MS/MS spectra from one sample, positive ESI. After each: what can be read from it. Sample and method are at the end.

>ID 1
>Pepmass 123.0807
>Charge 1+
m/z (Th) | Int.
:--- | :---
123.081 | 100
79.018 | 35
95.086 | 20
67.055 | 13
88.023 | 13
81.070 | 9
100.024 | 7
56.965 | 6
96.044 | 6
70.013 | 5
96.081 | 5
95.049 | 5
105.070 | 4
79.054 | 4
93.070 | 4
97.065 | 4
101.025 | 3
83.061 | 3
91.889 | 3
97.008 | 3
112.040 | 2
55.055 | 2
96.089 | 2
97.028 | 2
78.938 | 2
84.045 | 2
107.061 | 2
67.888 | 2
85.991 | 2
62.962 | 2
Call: Composition C8H11O+; not identified further. Eluted at 134 s.
Assigned peaks: m/z 105.070 C8H9+; m/z 97.065 C6H9O+; m/z 95.086 C7H11+; m/z 95.049 C6H7O+; m/z 93.070 C7H9+; m/z 81.070 C6H9+; m/z 79.054 C6H7+; m/z 79.018 C5H3O+; m/z 67.055 C5H7+; m/z 55.055 C4H7+

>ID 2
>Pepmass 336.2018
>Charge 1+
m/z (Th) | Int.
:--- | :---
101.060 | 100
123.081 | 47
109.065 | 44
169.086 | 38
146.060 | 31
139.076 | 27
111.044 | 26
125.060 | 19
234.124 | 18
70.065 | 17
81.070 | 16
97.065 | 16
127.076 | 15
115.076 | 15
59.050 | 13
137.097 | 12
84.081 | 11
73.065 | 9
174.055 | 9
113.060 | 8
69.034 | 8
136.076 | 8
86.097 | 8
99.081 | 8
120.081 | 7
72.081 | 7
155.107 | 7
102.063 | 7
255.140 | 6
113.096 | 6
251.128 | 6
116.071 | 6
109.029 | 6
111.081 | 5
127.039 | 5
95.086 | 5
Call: Composition C15H30NO7+; not identified further. Eluted at 128 s.
Assigned peaks: m/z 251.128 C14H19O4+; m/z 174.055 C10H8NO2+; m/z 169.086 C9H13O3+; m/z 155.107 C9H15O2+; m/z 139.076 C8H11O2+; m/z 137.097 C9H13O+; m/z 127.076 C7H11O2+; m/z 127.039 C6H7O3+; m/z 125.060 C7H9O2+; m/z 115.076 C6H11O2+; m/z 113.096 C7H13O+; m/z 113.060 C6H9O2+; m/z 111.081 C7H11O+; m/z 111.044 C6H7O2+; m/z 109.065 C7H9O+; m/z 109.029 C6H5O2+; m/z 101.060 C5H9O2+; m/z 99.081 C6H11O+; m/z 97.065 C6H9O+; m/z 95.086 C7H11+; m/z 81.070 C6H9+; m/z 73.065 C4H9O+; m/z 69.034 C4H5O+; m/z 59.050 C3H7O+

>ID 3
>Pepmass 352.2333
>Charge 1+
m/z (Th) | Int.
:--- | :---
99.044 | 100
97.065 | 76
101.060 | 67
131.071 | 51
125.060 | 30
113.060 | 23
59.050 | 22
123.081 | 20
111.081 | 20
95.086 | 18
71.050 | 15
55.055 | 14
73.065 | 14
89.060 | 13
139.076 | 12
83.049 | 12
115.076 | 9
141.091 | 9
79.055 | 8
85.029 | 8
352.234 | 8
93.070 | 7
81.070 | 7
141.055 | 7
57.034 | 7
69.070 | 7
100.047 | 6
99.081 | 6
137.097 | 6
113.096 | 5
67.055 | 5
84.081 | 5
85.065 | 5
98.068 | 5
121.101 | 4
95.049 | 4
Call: Ion C16H34NO7+, likely [M+NH4]+ of C16H30O7; structure open. Eluted at 144 s.
Assigned peaks: m/z 352.234 precursor; m/z 141.091 C8H13O2+; m/z 141.055 C7H9O3+; m/z 139.076 C8H11O2+; m/z 137.097 C9H13O+; m/z 131.071 C6H11O3+; m/z 125.060 C7H9O2+; m/z 115.076 C6H11O2+; m/z 113.096 C7H13O+; m/z 113.060 C6H9O2+; m/z 111.081 C7H11O+; m/z 101.060 C5H9O2+; m/z 99.081 C6H11O+; m/z 99.044 C5H7O2+; m/z 97.065 C6H9O+; m/z 95.086 C7H11+; m/z 93.070 C7H9+; m/z 89.060 C4H9O2+; m/z 85.065 C5H9O+; m/z 85.029 C4H5O2+; m/z 83.049 C5H7O+; m/z 81.070 C6H9+; m/z 79.055 C6H7+; m/z 73.065 C4H9O+; m/z 71.050 C4H7O+; m/z 69.070 C5H9+; m/z 67.055 C5H7+; m/z 59.050 C3H7O+; m/z 57.034 C3H5O+; m/z 55.055 C4H7+

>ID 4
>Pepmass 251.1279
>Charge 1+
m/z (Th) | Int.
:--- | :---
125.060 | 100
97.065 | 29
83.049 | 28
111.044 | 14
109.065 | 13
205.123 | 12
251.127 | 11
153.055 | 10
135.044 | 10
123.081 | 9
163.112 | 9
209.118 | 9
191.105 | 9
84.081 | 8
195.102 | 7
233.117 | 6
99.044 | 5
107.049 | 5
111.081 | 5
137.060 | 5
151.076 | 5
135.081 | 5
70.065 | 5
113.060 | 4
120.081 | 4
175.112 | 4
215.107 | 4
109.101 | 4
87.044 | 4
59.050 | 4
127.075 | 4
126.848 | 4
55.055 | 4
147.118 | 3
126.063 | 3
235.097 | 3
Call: Ion C14H19O4+, likely [M+H]+ of C14H18O4; structure open. Eluted at 139 s.
Assigned peaks: m/z 251.127 precursor; m/z 233.117 C14H17O3+; m/z 215.107 C14H15O2+; m/z 209.118 C12H17O3+; m/z 205.123 C13H17O2+; m/z 195.102 C11H15O3+; m/z 175.112 C12H15O+; m/z 163.112 C11H15O+; m/z 153.055 C8H9O3+; m/z 151.076 C9H11O2+; m/z 137.060 C8H9O2+; m/z 135.081 C9H11O+; m/z 135.044 C8H7O2+; m/z 125.060 C7H9O2+; m/z 113.060 C6H9O2+; m/z 111.081 C7H11O+; m/z 111.044 C6H7O2+; m/z 109.065 C7H9O+; m/z 107.049 C7H7O+; m/z 99.044 C5H7O2+; m/z 97.065 C6H9O+; m/z 83.049 C5H7O+

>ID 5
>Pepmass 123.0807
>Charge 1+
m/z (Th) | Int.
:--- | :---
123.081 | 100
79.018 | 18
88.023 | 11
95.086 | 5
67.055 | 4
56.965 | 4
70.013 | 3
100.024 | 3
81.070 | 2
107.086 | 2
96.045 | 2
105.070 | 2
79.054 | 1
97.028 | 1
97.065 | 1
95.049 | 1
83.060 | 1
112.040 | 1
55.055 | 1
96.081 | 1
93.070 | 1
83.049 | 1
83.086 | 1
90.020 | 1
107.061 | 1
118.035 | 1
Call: Ion C8H11O+, likely [M+H]+ of C8H10O; structure open. Eluted at 145 s.
Assigned peaks: m/z 105.070 C8H9+; m/z 97.065 C6H9O+; m/z 95.086 C7H11+; m/z 95.049 C6H7O+; m/z 93.070 C7H9+; m/z 83.049 C5H7O+; m/z 81.070 C6H9+; m/z 79.054 C6H7+; m/z 79.018 C5H3O+; m/z 67.055 C5H7+; m/z 55.055 C4H7+

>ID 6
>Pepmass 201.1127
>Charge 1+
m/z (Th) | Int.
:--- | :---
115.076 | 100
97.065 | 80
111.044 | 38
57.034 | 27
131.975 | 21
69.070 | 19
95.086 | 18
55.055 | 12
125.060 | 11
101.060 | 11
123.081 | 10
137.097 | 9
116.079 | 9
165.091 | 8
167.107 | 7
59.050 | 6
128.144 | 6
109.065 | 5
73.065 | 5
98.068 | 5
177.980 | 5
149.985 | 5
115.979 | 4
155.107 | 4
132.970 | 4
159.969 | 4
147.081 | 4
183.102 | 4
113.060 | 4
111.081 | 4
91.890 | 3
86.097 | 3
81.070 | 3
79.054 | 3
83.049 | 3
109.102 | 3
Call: Composition C10H17O4+; not identified further. Eluted at 150 s.
Assigned peaks: m/z 165.091 C10H13O2+; m/z 155.107 C9H15O2+; m/z 137.097 C9H13O+; m/z 125.060 C7H9O2+; m/z 115.076 C6H11O2+; m/z 111.044 C6H7O2+; m/z 109.065 C7H9O+; m/z 101.060 C5H9O2+; m/z 97.065 C6H9O+; m/z 95.086 C7H11+; m/z 73.065 C4H9O+; m/z 69.070 C5H9+; m/z 59.050 C3H7O+; m/z 57.034 C3H5O+; m/z 55.055 C4H7+

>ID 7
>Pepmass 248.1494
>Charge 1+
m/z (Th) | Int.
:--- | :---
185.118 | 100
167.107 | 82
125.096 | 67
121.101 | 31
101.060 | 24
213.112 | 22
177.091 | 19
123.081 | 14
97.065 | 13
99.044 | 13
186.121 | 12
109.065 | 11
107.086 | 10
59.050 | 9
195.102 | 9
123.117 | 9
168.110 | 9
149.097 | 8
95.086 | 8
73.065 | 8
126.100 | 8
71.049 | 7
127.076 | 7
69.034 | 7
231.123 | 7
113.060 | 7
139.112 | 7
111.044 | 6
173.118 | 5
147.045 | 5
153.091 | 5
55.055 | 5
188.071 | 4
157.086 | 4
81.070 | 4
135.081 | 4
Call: Composition C11H22NO5+; not identified further. Eluted at 158 s.
Assigned peaks: m/z 231.123 C11H19O5+; m/z 213.112 C11H17O4+; m/z 195.102 C11H15O3+; m/z 185.118 C10H17O3+; m/z 177.091 C11H13O2+; m/z 173.118 C9H17O3+; m/z 167.107 C10H15O2+; m/z 157.086 C8H13O3+; m/z 153.091 C9H13O2+; m/z 149.097 C10H13O+; m/z 139.112 C9H15O+; m/z 135.081 C9H11O+; m/z 127.076 C7H11O2+; m/z 125.096 C8H13O+; m/z 123.117 C9H15+; m/z 113.060 C6H9O2+; m/z 111.044 C6H7O2+; m/z 109.065 C7H9O+; m/z 107.086 C8H11+; m/z 101.060 C5H9O2+; m/z 99.044 C5H7O2+; m/z 97.065 C6H9O+; m/z 95.086 C7H11+; m/z 81.070 C6H9+; m/z 73.065 C4H9O+; m/z 71.049 C4H7O+; m/z 69.034 C4H5O+; m/z 59.050 C3H7O+; m/z 55.055 C4H7+

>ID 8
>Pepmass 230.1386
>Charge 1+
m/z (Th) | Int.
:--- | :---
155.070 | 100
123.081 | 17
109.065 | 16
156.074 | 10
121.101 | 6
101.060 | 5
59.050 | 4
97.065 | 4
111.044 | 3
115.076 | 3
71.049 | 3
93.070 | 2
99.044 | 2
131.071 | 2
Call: Composition C11H20NO4+; not identified further. Eluted at 150 s.
Assigned peaks: m/z 155.070 C8H11O3+; m/z 109.065 C7H9O+; m/z 101.060 C5H9O2+; m/z 59.050 C3H7O+

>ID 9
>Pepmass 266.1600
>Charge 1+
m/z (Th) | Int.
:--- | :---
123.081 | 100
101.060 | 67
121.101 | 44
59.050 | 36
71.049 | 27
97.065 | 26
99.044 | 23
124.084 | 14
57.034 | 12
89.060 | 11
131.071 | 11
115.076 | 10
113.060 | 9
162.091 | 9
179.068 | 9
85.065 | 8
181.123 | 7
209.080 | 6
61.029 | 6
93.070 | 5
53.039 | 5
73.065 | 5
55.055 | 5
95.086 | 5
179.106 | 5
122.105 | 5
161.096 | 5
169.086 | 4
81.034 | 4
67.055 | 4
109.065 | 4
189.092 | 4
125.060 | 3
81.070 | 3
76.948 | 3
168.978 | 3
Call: Ion C11H24NO6+, likely [M+NH4]+ of C11H20O6; structure open. Eluted at 149 s.
Assigned peaks: m/z 169.086 C9H13O3+; m/z 162.091 C10H12NO+; m/z 131.071 C6H11O3+; m/z 115.076 C6H11O2+; m/z 113.060 C6H9O2+; m/z 101.060 C5H9O2+; m/z 99.044 C5H7O2+; m/z 97.065 C6H9O+; m/z 95.086 C7H11+; m/z 93.070 C7H9+; m/z 89.060 C4H9O2+; m/z 85.065 C5H9O+; m/z 73.065 C4H9O+; m/z 71.049 C4H7O+; m/z 61.029 C2H5O2+; m/z 59.050 C3H7O+; m/z 57.034 C3H5O+; m/z 55.055 C4H7+; m/z 53.039 C4H5+

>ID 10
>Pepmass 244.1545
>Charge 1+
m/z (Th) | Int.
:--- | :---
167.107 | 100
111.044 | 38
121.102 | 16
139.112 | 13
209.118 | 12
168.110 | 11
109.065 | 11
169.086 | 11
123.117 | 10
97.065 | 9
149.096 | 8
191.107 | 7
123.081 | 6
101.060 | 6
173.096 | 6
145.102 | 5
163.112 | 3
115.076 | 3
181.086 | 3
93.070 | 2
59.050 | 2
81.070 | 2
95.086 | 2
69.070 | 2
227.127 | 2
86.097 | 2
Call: Composition C12H22NO4+; not identified further. Eluted at 154 s.
Assigned peaks: m/z 209.118 C12H17O3+; m/z 191.107 C12H15O2+; m/z 173.096 C12H13O+; m/z 169.086 C9H13O3+; m/z 167.107 C10H15O2+; m/z 149.096 C10H13O+; m/z 145.102 C11H13+; m/z 139.112 C9H15O+; m/z 123.117 C9H15+; m/z 111.044 C6H7O2+; m/z 109.065 C7H9O+; m/z 101.060 C5H9O2+; m/z 97.065 C6H9O+

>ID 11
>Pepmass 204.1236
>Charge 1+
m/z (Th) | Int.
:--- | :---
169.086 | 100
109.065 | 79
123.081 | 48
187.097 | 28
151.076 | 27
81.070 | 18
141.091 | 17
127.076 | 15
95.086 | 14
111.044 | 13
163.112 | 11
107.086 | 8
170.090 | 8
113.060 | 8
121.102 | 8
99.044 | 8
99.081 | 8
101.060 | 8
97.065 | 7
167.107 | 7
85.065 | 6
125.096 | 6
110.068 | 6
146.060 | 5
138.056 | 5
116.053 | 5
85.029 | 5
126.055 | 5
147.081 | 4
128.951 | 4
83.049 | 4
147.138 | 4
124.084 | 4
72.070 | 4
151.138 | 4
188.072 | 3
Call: Composition C9H18NO4+; not identified further. Eluted at 141 s.
Assigned peaks: m/z 187.097 C9H15O4+; m/z 169.086 C9H13O3+; m/z 151.076 C9H11O2+; m/z 141.091 C8H13O2+; m/z 127.076 C7H11O2+; m/z 125.096 C8H13O+; m/z 113.060 C6H9O2+; m/z 111.044 C6H7O2+; m/z 109.065 C7H9O+; m/z 107.086 C8H11+; m/z 101.060 C5H9O2+; m/z 99.081 C6H11O+; m/z 99.044 C5H7O2+; m/z 97.065 C6H9O+; m/z 95.086 C7H11+; m/z 85.065 C5H9O+; m/z 85.029 C4H5O2+; m/z 83.049 C5H7O+; m/z 81.070 C6H9+

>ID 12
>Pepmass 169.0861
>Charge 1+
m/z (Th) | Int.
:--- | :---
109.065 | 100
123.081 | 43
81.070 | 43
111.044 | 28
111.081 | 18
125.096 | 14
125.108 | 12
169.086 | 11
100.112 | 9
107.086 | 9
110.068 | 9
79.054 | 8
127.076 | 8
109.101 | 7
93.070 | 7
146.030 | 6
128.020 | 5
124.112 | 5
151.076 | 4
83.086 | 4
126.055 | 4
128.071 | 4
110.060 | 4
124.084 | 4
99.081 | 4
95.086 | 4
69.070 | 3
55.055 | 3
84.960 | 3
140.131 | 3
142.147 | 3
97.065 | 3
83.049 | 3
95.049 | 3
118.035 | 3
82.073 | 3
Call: Composition C9H13O3+; not identified further. Eluted at 152 s.
Assigned peaks: m/z 169.086 precursor; m/z 151.076 C9H11O2+; m/z 127.076 C7H11O2+; m/z 125.096 C8H13O+; m/z 111.081 C7H11O+; m/z 111.044 C6H7O2+; m/z 109.065 C7H9O+; m/z 107.086 C8H11+; m/z 93.070 C7H9+; m/z 83.086 C6H11+; m/z 81.070 C6H9+; m/z 79.054 C6H7+

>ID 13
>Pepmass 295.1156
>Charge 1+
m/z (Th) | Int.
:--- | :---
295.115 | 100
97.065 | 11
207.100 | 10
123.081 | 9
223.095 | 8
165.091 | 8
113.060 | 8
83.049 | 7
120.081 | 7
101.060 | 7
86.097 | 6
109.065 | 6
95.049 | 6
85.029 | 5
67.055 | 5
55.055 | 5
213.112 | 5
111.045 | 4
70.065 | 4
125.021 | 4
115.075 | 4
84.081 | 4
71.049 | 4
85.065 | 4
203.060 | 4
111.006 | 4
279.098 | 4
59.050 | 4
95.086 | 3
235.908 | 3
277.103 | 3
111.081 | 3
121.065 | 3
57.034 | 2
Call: Ion C11H15N6O4+; neutral C11H14N6O4, RDBE 8; structure open. Eluted at 133 s.
Assigned peaks: m/z 295.115 precursor; m/z 279.098 C11H13N5O4+•; m/z 277.103 C11H13N6O3+; m/z 223.095 C8H11N6O2+; m/z 213.112 C9H15N3O3+•; m/z 207.100 C8H11N6O+; m/z 120.081 C8H10N+; m/z 115.075 C6H11O2+; m/z 113.060 C6H9O2+; m/z 111.081 C7H11O+; m/z 111.045 C6H7O2+; m/z 109.065 C7H9O+; m/z 101.060 C5H9O2+; m/z 97.065 C6H9O+; m/z 95.086 C7H11+; m/z 95.049 C6H7O+; m/z 86.097 C5H12N+; m/z 85.065 C5H9O+; m/z 85.029 C4H5O2+; m/z 84.081 C5H10N+; m/z 83.049 C5H7O+; m/z 71.049 C4H7O+; m/z 70.065 C4H8N+; m/z 67.055 C5H7+; m/z 59.050 C3H7O+; m/z 57.034 C3H5O+; m/z 55.055 C4H7+

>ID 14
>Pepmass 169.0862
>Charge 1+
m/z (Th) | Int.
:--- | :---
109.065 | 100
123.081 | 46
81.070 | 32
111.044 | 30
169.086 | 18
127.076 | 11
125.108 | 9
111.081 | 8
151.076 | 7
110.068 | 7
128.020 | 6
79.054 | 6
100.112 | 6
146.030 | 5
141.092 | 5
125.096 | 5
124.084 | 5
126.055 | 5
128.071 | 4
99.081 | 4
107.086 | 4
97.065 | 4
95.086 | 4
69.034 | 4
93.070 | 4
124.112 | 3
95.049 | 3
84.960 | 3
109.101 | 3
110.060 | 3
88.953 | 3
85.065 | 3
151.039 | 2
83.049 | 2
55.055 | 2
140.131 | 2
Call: Composition C9H13O3+; not identified further. Eluted at 134 s.
Assigned peaks: m/z 169.086 precursor; m/z 151.076 C9H11O2+; m/z 141.092 C8H13O2+; m/z 127.076 C7H11O2+; m/z 125.096 C8H13O+; m/z 111.081 C7H11O+; m/z 111.044 C6H7O2+; m/z 109.065 C7H9O+; m/z 99.081 C6H11O+; m/z 81.070 C6H9+; m/z 79.054 C6H7+

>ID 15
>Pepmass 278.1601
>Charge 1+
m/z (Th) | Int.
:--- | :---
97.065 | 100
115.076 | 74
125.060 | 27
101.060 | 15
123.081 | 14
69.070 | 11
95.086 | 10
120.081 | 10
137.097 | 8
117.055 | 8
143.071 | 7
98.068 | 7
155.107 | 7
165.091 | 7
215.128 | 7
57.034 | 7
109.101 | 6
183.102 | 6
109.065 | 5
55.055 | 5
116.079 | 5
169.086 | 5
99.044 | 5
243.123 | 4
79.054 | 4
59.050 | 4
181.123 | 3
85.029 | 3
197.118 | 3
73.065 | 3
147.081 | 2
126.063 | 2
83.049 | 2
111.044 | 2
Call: Composition C12H24NO6+; not identified further. Eluted at 141 s.
Assigned peaks: m/z 243.123 C12H19O5+; m/z 215.128 C11H19O4+; m/z 183.102 C10H15O3+; m/z 169.086 C9H13O3+; m/z 165.091 C10H13O2+; m/z 155.107 C9H15O2+; m/z 143.071 C7H11O3+; m/z 137.097 C9H13O+; m/z 125.060 C7H9O2+; m/z 117.055 C5H9O3+; m/z 115.076 C6H11O2+; m/z 109.101 C8H13+; m/z 109.065 C7H9O+; m/z 101.060 C5H9O2+; m/z 99.044 C5H7O2+; m/z 97.065 C6H9O+; m/z 95.086 C7H11+; m/z 79.054 C6H7+; m/z 69.070 C5H9+; m/z 57.034 C3H5O+; m/z 55.055 C4H7+

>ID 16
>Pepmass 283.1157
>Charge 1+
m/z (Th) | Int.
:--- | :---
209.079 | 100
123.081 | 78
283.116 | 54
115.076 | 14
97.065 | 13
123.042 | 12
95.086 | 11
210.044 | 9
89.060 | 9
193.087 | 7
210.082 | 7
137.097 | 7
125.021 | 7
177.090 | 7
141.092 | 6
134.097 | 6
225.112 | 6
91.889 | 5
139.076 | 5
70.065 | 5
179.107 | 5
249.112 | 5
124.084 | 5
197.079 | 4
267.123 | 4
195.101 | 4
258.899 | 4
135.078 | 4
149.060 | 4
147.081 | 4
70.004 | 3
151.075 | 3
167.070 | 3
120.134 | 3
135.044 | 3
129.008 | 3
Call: Ion C12H20NaO6+, likely [M+Na]+ of C12H20O6; structure open. Eluted at 146 s.
Assigned peaks: m/z 283.116 precursor; m/z 225.112 C12H17O4+; m/z 209.079 C9H14NaO4+; m/z 197.079 C8H14NaO4+; m/z 195.101 C9H16NaO3+; m/z 193.087 C11H13O3+; m/z 179.107 C11H15O2+; m/z 177.090 C11H13O2+; m/z 141.092 C8H13O2+; m/z 139.076 C8H11O2+; m/z 137.097 C9H13O+; m/z 125.021 C4H6NaO3+; m/z 123.042 C5H8NaO2+; m/z 115.076 C6H11O2+; m/z 97.065 C6H9O+; m/z 95.086 C7H11+; m/z 89.060 C4H9O2+

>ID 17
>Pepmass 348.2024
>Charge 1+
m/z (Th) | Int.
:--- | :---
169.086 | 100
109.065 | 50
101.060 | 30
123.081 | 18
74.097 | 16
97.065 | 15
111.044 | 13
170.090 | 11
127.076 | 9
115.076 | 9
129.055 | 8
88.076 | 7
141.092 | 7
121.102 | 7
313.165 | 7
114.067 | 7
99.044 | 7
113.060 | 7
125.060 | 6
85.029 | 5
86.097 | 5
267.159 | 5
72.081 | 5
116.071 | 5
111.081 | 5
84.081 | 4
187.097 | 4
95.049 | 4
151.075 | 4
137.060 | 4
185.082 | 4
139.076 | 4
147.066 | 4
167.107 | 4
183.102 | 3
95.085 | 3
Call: Ion C16H30NO7+, likely [M+NH4]+ of C16H26O7; structure open. Eluted at 146 s.
Assigned peaks: m/z 313.165 C16H25O6+; m/z 267.159 C15H23O4+; m/z 187.097 C9H15O4+; m/z 185.082 C9H13O4+; m/z 169.086 C9H13O3+; m/z 151.075 C9H11O2+; m/z 141.092 C8H13O2+; m/z 137.060 C8H9O2+; m/z 129.055 C6H9O3+; m/z 127.076 C7H11O2+; m/z 125.060 C7H9O2+; m/z 115.076 C6H11O2+; m/z 113.060 C6H9O2+; m/z 111.081 C7H11O+; m/z 111.044 C6H7O2+; m/z 109.065 C7H9O+; m/z 101.060 C5H9O2+; m/z 99.044 C5H7O2+; m/z 97.065 C6H9O+; m/z 95.049 C6H7O+; m/z 85.029 C4H5O2+

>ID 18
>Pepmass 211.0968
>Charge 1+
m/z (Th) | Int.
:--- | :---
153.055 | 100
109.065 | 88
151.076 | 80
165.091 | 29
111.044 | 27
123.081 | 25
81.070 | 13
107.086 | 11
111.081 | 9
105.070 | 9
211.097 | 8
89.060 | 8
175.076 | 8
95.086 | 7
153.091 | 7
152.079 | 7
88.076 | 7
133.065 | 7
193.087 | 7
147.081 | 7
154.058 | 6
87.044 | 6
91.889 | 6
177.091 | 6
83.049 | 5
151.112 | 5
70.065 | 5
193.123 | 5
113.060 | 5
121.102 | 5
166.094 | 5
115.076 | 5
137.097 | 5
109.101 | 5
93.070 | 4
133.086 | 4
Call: Composition C11H15O4+; not identified further. Eluted at 128 s.
Assigned peaks: m/z 211.097 precursor; m/z 193.087 C11H13O3+; m/z 175.076 C11H11O2+; m/z 165.091 C10H13O2+; m/z 153.091 C9H13O2+; m/z 153.055 C8H9O3+; m/z 151.076 C9H11O2+; m/z 147.081 C10H11O+; m/z 137.097 C9H13O+; m/z 133.065 C9H9O+; m/z 115.076 C6H11O2+; m/z 113.060 C6H9O2+; m/z 111.081 C7H11O+; m/z 111.044 C6H7O2+; m/z 109.101 C8H13+; m/z 109.065 C7H9O+; m/z 107.086 C8H11+; m/z 105.070 C8H9+; m/z 95.086 C7H11+; m/z 93.070 C7H9+; m/z 89.060 C4H9O2+; m/z 87.044 C4H7O2+; m/z 83.049 C5H7O+; m/z 81.070 C6H9+

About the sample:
Species: Mus musculus
Instrument: Q Exactive
Run details: treatment: mono-colonized with Clostridium ramosum; material: feces
Data set: Mono-Colonized GF Reporter Mice
